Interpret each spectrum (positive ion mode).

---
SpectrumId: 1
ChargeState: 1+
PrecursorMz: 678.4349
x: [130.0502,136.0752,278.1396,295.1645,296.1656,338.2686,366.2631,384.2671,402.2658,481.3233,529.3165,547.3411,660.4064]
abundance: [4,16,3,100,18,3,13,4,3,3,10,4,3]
assignment: ["C5H8NO3+","C8H10NO+",null,null,null,null,"C21H36NO4+",null,null,null,"C31H45O7+",null,null]
Interpretation: Ion C36H60N3O9+, likely [M+H]+ of C36H59N3O9; structure open. Class: Polypeptides. Confidence 0.94. Eluted at 1204 s.

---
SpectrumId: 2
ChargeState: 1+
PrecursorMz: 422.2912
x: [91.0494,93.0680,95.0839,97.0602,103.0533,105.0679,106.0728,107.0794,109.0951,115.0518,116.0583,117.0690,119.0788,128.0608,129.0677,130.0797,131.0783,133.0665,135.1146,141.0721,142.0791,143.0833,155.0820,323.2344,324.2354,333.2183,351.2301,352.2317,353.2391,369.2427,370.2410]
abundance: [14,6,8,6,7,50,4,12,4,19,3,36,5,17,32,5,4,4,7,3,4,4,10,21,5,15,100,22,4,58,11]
assignment: [null,"C7H9+","C7H11+",null,"C8H7+","C8H9+",null,null,null,"C9H7+",null,"C9H9+",null,null,"C10H9+",null,null,null,"C10H15+",null,null,"C11H11+",null,"C23H31O+ (loss of CH9NO4)",null,"C24H29O+ (loss of H11NO4)","C24H31O2+ (loss of H9NO3)",null,null,"C24H33O3+ (loss of 2 H2O + NH3)",null]
Interpretation: Ion C24H40NO5+, likely [M+NH4]+ of C24H36O5; structure open. Confidence 0.97. Eluted at 1206 s.

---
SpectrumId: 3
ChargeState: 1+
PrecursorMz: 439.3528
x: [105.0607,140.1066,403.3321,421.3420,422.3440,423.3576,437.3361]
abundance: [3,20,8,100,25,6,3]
assignment: [null,"C8H14NO+","C25H43N2O2+ (loss of 2 H2O)","C25H45N2O3+ (loss of H2O)",null,null,null]
Interpretation: Ion formula probably C25H47N2O4+. Confidence 0.60. Eluted at 1290 s.

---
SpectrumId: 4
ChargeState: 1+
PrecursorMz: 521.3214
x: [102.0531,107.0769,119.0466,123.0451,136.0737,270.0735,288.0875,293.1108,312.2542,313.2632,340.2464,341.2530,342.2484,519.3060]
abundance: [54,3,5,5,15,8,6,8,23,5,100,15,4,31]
assignment: ["C4H8NO2+",null,null,"C7H7O2+","C8H10NO+","C15H12NO4+",null,"C14H17N2O5+",null,"C21H33N2+","C19H34NO4+",null,null,null]
Interpretation: Ion C28H45N2O7+, likely [M+H]+ of C28H44N2O7; structure open. Confidence 0.94. Eluted at 1301 s.
Structure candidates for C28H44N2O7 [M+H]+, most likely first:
- CCCCCCCCCCCCCC(=O)NC(CCC(=O)O)C(=O)NC(Cc1ccc(O)cc1)C(=O)O (in silico): 0.10
- CCCCCCCCCCCCCC(=O)NC(Cc1ccc(O)cc1)C(=O)NC(CCC(=O)O)C(=O)O (in silico): 0.05
- other: 0.85

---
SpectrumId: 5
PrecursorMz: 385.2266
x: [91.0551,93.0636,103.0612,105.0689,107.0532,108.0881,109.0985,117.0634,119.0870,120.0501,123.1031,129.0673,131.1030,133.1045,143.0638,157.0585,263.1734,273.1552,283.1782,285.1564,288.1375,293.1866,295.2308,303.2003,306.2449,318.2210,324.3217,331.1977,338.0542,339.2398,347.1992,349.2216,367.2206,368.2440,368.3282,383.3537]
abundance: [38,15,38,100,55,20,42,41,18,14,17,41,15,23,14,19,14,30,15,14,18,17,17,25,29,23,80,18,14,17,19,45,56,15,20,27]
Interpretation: No annotation. Eluted at 1347 s.

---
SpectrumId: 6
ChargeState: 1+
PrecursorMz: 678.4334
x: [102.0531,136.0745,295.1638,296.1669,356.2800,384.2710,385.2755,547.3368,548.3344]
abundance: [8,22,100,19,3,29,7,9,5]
assignment: ["C4H8NO2+","C8H10NO+","C15H23N2O4+",null,null,null,null,null,null]
Interpretation: Ion C36H60N3O9+, likely [M+H]+ of C36H59N3O9; structure open. Confidence 0.99. Eluted at 1403 s.

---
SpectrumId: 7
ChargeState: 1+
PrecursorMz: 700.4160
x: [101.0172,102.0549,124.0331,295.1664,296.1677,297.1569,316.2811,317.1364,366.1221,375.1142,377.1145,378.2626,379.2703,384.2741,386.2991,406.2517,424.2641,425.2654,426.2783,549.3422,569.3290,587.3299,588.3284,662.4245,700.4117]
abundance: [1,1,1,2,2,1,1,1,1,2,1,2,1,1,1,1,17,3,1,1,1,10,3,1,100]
assignment: [null,"C4H8NO2+",null,null,"C12H26NO7+",null,"C18H38NO3+",null,null,null,null,null,null,null,null,null,null,null,null,null,null,null,null,null,"C36H59N3NaO9+ (precursor)"]
Interpretation: Ion C36H59N3NaO9+, likely [M+Na]+ of C36H59N3O9; structure open. Another ion of the same compound would help confirm this. Confidence 0.92. Eluted at 1405 s.

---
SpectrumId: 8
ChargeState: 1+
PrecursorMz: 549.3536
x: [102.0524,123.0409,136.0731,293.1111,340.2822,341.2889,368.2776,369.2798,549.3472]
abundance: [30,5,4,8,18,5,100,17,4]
assignment: [null,"C2H7N2O4+",null,"C14H17N2O5+","C20H38NO3+",null,"C21H38NO4+",null,"C30H49N2O7+ (precursor)"]
Interpretation: Ion C30H49N2O7+, likely [M+H]+ of C30H48N2O7; structure open. Confidence 0.98. Eluted at 1451 s.

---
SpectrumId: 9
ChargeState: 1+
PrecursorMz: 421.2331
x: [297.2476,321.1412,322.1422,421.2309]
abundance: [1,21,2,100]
assignment: [null,"C12H27NaO6P+",null,"C18H39NaO7P+ (precursor)"]
Interpretation: C18H39O7P, seen as [M+Na]+; assigned to Tri(butoxyethyl)phosphate, CCCCOCCOP(=O)(OCCOCCCC)OCCOCCCC. Confidence 0.95. Eluted at 1456 s.
Structure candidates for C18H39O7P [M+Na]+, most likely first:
- Tri(butoxyethyl)phosphate, CCCCOCCOP(=O)(OCCOCCCC)OCCOCCCC: 0.95
- other: 0.05

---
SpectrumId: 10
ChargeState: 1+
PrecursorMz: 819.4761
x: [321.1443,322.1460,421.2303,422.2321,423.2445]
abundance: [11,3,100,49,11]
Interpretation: The ion is C36H78NaO14P2+. Confidence 0.99. Eluted at 1458 s.

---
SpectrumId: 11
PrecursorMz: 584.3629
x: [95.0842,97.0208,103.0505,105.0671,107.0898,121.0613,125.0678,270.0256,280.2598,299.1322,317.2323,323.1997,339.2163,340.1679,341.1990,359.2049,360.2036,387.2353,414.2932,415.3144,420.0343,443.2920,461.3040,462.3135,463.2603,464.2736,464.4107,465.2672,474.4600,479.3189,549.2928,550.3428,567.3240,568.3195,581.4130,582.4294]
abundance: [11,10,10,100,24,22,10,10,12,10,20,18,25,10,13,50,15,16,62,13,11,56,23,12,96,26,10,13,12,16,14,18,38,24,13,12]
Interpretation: Unassigned. Eluted at 1471 s.

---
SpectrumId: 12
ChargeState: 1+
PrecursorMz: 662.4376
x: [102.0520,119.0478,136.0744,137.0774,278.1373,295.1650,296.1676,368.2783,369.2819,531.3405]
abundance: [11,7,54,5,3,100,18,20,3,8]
assignment: [null,"C8H7O+","C8H10NO+",null,null,null,null,"C21H38NO4+",null,null]
Interpretation: Ion C36H60N3O8+, likely [M+H]+ of C36H59N3O8; structure open. Confidence 0.97. Eluted at 1562 s.

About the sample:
Species: Bacillus velezensis
Instrument: micrOTOF-Q II
Insecticidal activity class: C
Extract: ethyl acetate
Medium: A1 liquid medium
Method: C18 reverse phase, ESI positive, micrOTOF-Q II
Material: bacterial culture extract
Dataset: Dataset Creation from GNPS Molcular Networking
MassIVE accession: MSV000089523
